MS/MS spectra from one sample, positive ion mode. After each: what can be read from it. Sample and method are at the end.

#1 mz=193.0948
{56.0499, 17%} "C3H6N+ loss of C5H8NNaO2",{58.0655, 2%},{59.0495, 45%} "C3H7O+ loss of C5H7N2NaO",{70.0653, 10%} "C4H8N+ loss of C4H6NNaO2",{71.0730, 41%},{72.0809, 100%} "C4H10N+ loss of C4H4NNaO2",{84.0808, 7%} "C5H10N+ loss of C3H4NNaO2",{91.0543, 98%} "C7H7+ loss of CH7N2NaO2",{98.0965, 2%},{107.0492, 9%} "C7H7O+ loss of CH7N2NaO",{117.0698, 2%},{121.0285, 6%},{123.0111, 13%},{129.0699, 27%},{135.0441, 14%},{147.0805, 34%},{148.1124, 5%},{149.0234, 11%}
Likely formula C8H14N2O2 ([M+Na]+, ion C8H14N2NaO2+). Likely class: Carboxylic acids and derivatives. This ion alone may not settle the call. Confidence 0.91. Elutes at 22.2 min.

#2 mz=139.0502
{56.9651, 5%},{66.0340, 7%} "C4H4N+ loss of C2H3NO2",{68.0496, 4%} "C4H6N+ loss of C2HNO2",{69.0449, 2%},{70.0288, 2%},{83.0604, 2%},{84.0444, 3%},{93.0448, 63%} "C5H5N2+ loss of CH2O2",{94.0481, 3%},{95.0604, 9%} "C5H7N2+ loss of CO2",{97.0396, 2%},{111.0553, 50%} "C5H7N2O+ loss of CO",{112.0393, 9%} "C5H6NO2+ loss of HCN",{112.0584, 2%},{121.0396, 100%} "C6H5N2O+ loss of H2O",{122.0430, 6%},{137.0459, 6%},{139.0502, 13%}
Likely formula C6H6N2O2 ([M+H]+, ion C6H7N2O2+). Confidence 0.99. Elutes at 22.2 min.
Chance of each structure for C6H6N2O2 [M+H]+: Urocanic acid, O=C(O)C=Cc1cnc[nH]1 (0.33); 2-(1H-pyrimidin-6-ylidene)acetic acid, O=C(O)C=C1C=CN=CN1 (0.09); 2-aminonicotinic acid, Nc1ncccc1C(=O)O (0.05); other (0.53)

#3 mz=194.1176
{56.0498, 3%},{59.0495, 10%} "C3H7O+ loss of C8H9NO",{71.0730, 8%},{72.0809, 15%} "C4H10N+ loss of C7H6O2",{91.0543, 100%} "C7H7+ loss of C4H9NO2",{92.0576, 10%},{105.0699, 3%},{107.0491, 2%},{117.0699, 3%},{119.0856, 4%},{123.0111, 2%},{129.0699, 29%} "C10H9+ loss of CH7NO2",{130.0733, 3%},{131.0855, 2%},{135.0440, 4%},{147.0805, 40%} "C10H11O+ loss of CH5NO",{148.0837, 5%},{148.1122, 2%}
Likely formula C11H15NO2 ([M+H]+, ion C11H16NO2+). Confidence 0.96. Elutes at 22.2 min.

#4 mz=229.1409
{53.0390, 11%} "C4H5+ loss of C6H17NaO4",{55.0546, 95%} "C4H7+ loss of C6H15NaO4",{57.0702, 21%} "C4H9+ (*CCCC)",{58.0654, 20%},{66.0340, 12%},{67.0544, 100%} "C5H7+ loss of C5H15NaO4",{69.0701, 34%} "C5H9+ loss of C5H13NaO4",{79.0543, 21%} "C6H7+ loss of C4H15NaO4",{81.0699, 49%} "C6H9+ loss of C4H13NaO4",{83.0492, 10%} "C5H7O+ loss of C5H15NaO3",{91.0543, 13%} "C7H7+ loss of C3H15NaO4",{93.0699, 23%} "C7H9+ loss of C3H13NaO4",{95.0855, 74%} "C7H11+ loss of C3H11NaO4",{105.0336, 27%},{107.0604, 42%},{124.0871, 30%},{148.0869, 24%},{172.0757, 24%}
[M+Na]+ of C10H22O4: Triethylene glycol monobutyl ether, CCCCOCCOCCOCCO. Likely class: Organooxygen compounds. This ion alone may not settle the call. Confidence 0.92. Elutes at 22.4 min.

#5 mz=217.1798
{53.0026, 8%} "C3HO+ loss of C9H24O2",{53.0390, 19%} "C4H5+ loss of C8H20O3",{55.0546, 32%} "C4H7+ loss of C8H18O3",{57.0702, 15%} "C4H9+ loss of C8H16O3",{59.0495, 5%} "C3H7O+ loss of C9H18O2",{69.0700, 100%} "C5H9+ loss of C7H16O3",{70.0734, 8%},{71.0493, 6%} "C4H7O+ loss of C8H18O2",{71.0857, 8%} "C5H11+ loss of C7H14O3",{73.0649, 12%} "C4H9O+ loss of C8H16O2",{81.0700, 4%} "C6H9+ loss of C6H16O3",{83.0493, 8%} "C5H7O+ loss of C7H18O2",{83.0855, 4%} "C6H11+ loss of C6H14O3",{89.0598, 11%},{91.0543, 3%},{95.0492, 4%} "C6H7O+ loss of C6H18O2",{101.0598, 4%} "C5H9O2+ loss of C7H16O",{111.0442, 6%}
Likely formula C12H24O3 ([M+H]+, ion C12H25O3+). Confidence 0.90. Elutes at 22.5 min.
Chance of each structure for C12H24O3 [M+H]+: CC(C)C(=O)OCC(C)(C)C(O)C(C)C (0.28); (1-hydroxy-2,2,4-trimethylpentan-3-yl) 2-methylpropanoate, CC(C)C(=O)OC(C(C)C)C(C)(C)CO (0.07); 3-hydroxy-2,4,4-trimethylpentyl 2-methylpropanoate, CC(C)C(=O)OCC(C)C(O)C(C)(C)C (0.03); CC(C)C(=O)OC(C(C)CO)C(C)(C)C (0.03); other (0.59)

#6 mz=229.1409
{55.0546, 100%} "C4H7+ loss of C6H15NaO4",{57.0702, 38%} "C4H9+ (*CCCC)",{58.0654, 15%},{66.0341, 14%},{67.0545, 72%} "C5H7+ loss of C5H15NaO4",{69.0700, 41%} "C5H9+ loss of C5H13NaO4",{81.0699, 63%} "C6H9+ loss of C4H13NaO4",{83.0491, 14%} "C5H7O+ loss of C5H15NaO3",{83.0856, 31%} "C6H11+ loss of C4H11NaO4",{91.0541, 11%} "C7H7+ loss of C3H15NaO4",{93.0701, 12%} "C7H9+ loss of C3H13NaO4",{95.0856, 70%} "C7H11+ loss of C3H11NaO4",{105.0336, 10%},{107.0604, 49%},{109.1015, 14%} "C8H13+ loss of C2H9NaO4",{124.0871, 60%},{148.0870, 41%},{149.0819, 13%} "C6H13O4+ (*OCCOCCOCCO)"
[M+Na]+ of C10H22O4: Triethylene glycol monobutyl ether, CCCCOCCOCCOCCO. Likely class: Organooxygen compounds. This ion alone may not settle the call. Confidence 0.91. Elutes at 23.1 min.

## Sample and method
Organism or sample type: Escherichia coli
Instrument: Exactive (Thermo Scientific)
Study design: Untargeted LC-MS metabolomics of Escherichia coli treated with eight antibacterial compounds, with blinded analysis to infer modes of action. An untreated control was followed over 4 h to show metabolome drift over time.
Dataset: MetaboLights MTBLS464 - GNPS Untargeted Metabolomics To Ascertain Antibiotic Modes of Action
MassIVE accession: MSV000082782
